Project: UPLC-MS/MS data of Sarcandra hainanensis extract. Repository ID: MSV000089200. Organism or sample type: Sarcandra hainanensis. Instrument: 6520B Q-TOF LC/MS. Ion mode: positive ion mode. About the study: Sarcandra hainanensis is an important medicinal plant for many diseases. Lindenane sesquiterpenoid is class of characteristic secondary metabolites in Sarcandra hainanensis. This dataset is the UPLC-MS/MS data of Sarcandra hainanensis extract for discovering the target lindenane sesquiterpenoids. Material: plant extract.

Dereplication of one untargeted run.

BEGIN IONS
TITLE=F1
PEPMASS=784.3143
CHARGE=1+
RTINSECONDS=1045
225.089 999
467.185 776 C30H27O5+
749.275 379 C40H45O14+ loss of H2O + NH3
468.183 291 C22H30NO10+
439.186 260 C29H27O4+
485.186 222 C19H33O14+
243.104 198 C18H13N+•
449.174 177
475.146 135
555.204 125 C26H35O13+
615.248 120
499.202 116
717.245 114 C39H41O13+ loss of CH9NO2
241.082 112
699.240 109 C39H39O12+ loss of CH11NO3
750.290 108 C40H46O14+•
583.209 107
601.211 106 C27H37O15+
226.094 104
440.193 92 C21H30NO9+
223.080 90 C8H15O7+
565.224 90 C28H37O12+
602.205 88 C26H36NO15+
718.250 86 C38H40NO13+ loss of C2H10O2
215.105 86 C14H15O2+
421.177 82 C29H25O3+
341.140 78
467.285 78
END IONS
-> The ion is C40H50NO15+. Likely class: Prenol lipids.

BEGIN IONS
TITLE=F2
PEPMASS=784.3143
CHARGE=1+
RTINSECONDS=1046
225.090 999
467.181 900 C30H27O5+
749.282 378 C40H45O14+ loss of H2O + NH3
485.197 323
468.187 290
449.170 249
243.099 241 C15H15O3+
439.186 224 C29H27O4+
583.215 224 C31H35O11+
601.204 179
499.208 155 C31H31O6+
226.096 152
699.241 146 C39H39O12+ loss of CH11NO3
750.276 140 C39H44NO14+ loss of CH6O
555.208 127
717.245 123
241.080 122
475.162 115 C17H31O15+
215.101 111
565.219 101
615.240 96 C32H39O12+
584.212 92 C30H34NO11+
341.133 89 C27H17+
275.123 87
481.191 87
482.195 85 C30H28NO5+
718.249 76 C38H40NO13+ loss of C2H10O2
573.219 74
END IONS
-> The ion is C40H50NO15+. Likely class: Prenol lipids.

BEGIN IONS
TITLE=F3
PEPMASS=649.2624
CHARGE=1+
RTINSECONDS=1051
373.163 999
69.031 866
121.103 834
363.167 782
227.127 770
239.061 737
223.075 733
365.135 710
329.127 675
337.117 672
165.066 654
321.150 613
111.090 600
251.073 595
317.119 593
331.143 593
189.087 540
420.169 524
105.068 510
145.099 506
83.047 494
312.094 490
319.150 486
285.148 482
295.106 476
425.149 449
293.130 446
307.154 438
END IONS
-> No annotation.

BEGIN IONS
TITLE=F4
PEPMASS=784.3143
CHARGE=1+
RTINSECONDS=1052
467.182 999 C30H27O5+
225.090 976
749.282 445 C40H45O14+ loss of H2O + NH3
439.184 279 C21H29NO9+•
485.198 273 C23H33O11+
243.100 270 C15H15O3+
717.249 267 C39H41O13+ loss of CH9NO2
699.240 263 C39H39O12+ loss of CH11NO3
468.186 260
475.151 249
583.225 204 C27H37NO13+•
449.170 203
499.213 199 C24H35O11+
601.207 182 C27H37O15+
750.294 159
565.219 148
275.125 126 C16H19O4+
421.177 113 C29H25O3+
226.097 110
183.077 104
700.239 104 C38H38NO12+ loss of C2H12O3
341.138 102 C20H21O5+
584.212 101 C30H34NO11+
223.070 101
481.187 100 C20H33O13+
615.260 99
215.107 97 C14H15O2+
573.196 96 C29H33O12+
END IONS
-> The ion is C40H50NO15+. Likely class: Prenol lipids.

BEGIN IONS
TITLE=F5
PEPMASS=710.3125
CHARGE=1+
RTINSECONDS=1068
225.090 999
259.095 291 C15H15O4+
199.076 230
83.049 187 C5H7O+
405.144 186
185.096 158 C13H13O+
227.105 158 C15H15O2+
213.089 140 C14H13O2+
226.093 133
433.138 126 C21H23NO9+•
197.095 114 C14H13O+
229.086 107 C14H13O3+
377.152 97 C27H21O2+
437.168 94
171.080 90 C12H11O+
379.159 83 C16H27O10+
241.084 82 C15H13O3+
143.082 81
349.153 79
333.156 78
451.151 75
361.158 73 C27H21O+
483.177 70
465.161 70
211.074 69 C14H11O2+
291.122 65 C16H19O5+
406.145 63
497.158 62
END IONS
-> Likely formula C38H44O12 ([M+NH4]+, ion C38H48NO12+). Likely class: Prenol lipids.

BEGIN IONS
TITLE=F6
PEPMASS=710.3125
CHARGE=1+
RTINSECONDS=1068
225.090 999
197.093 393
83.050 223 C5H7O+
199.075 207 C13H11O2+
185.094 198 C13H13O+
226.091 183
171.080 143 C12H11O+
361.158 128 C27H21O+
213.091 127 C14H13O2+
377.147 119 C19H23NO7+•
143.085 109 C11H11+
259.098 101 C18H13NO+•
241.088 87
229.086 85 C14H13O3+
333.159 84
157.099 78
55.055 77 C4H7+
153.068 74 C12H9+
405.143 72
169.101 71 C13H13+
227.105 69 C15H15O2+
349.156 68 C26H21O+
198.101 60
362.149 60
189.091 59 C12H13O2+
231.101 59 C14H15O3+
359.139 57 C27H19O+
223.073 51 C15H11O2+
END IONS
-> Likely formula C38H44O12 ([M+NH4]+, ion C38H48NO12+). Likely class: Prenol lipids.

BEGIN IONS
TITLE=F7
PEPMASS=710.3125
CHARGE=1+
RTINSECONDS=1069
225.090 999
259.094 291 C15H15O4+
199.074 246 C13H11O2+
213.089 187 C14H13O2+
226.094 176
405.146 145
197.093 131
185.095 127 C13H13O+
83.050 125 C5H7O+
227.103 93
241.084 90 C15H13O3+
143.085 88 C11H11+
483.180 86 C23H31O11+
291.120 77 C16H19O5+
229.083 71
231.099 71 C14H15O3+
433.140 69
377.152 64 C27H21O2+
361.155 64 C27H21O+
437.172 62
171.079 62 C12H11O+
409.174 59
451.152 56
406.151 52
260.095 50
379.159 50 C16H27O10+
243.099 49 C15H15O3+
465.169 44
END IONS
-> Likely formula C38H44O12 ([M+NH4]+, ion C38H48NO12+). Likely class: Prenol lipids.

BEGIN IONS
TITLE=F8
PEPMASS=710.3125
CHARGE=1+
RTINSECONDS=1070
225.090 999
197.095 354 C14H13O+
83.049 250 C5H7O+
199.074 241 C13H11O2+
185.096 231 C13H13O+
213.091 179 C14H13O2+
226.094 175
143.085 161 C11H11+
171.080 156 C12H11O+
259.096 129 C15H15O4+
405.143 110 C20H23NO8+•
157.101 103 C12H13+
229.087 84
361.157 81 C27H21O+
377.149 80 C27H21O2+
153.068 79 C12H9+
169.099 76 C13H13+
227.106 73 C15H15O2+
379.164 72
333.163 71 C26H21+
198.097 71
231.099 70 C14H15O3+
241.084 70 C15H13O3+
201.088 62
183.080 59 C13H11O+
243.101 55 C15H15O3+
211.075 55 C14H11O2+
189.088 54
END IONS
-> Likely formula C38H44O12 ([M+NH4]+, ion C38H48NO12+). Likely class: Prenol lipids.
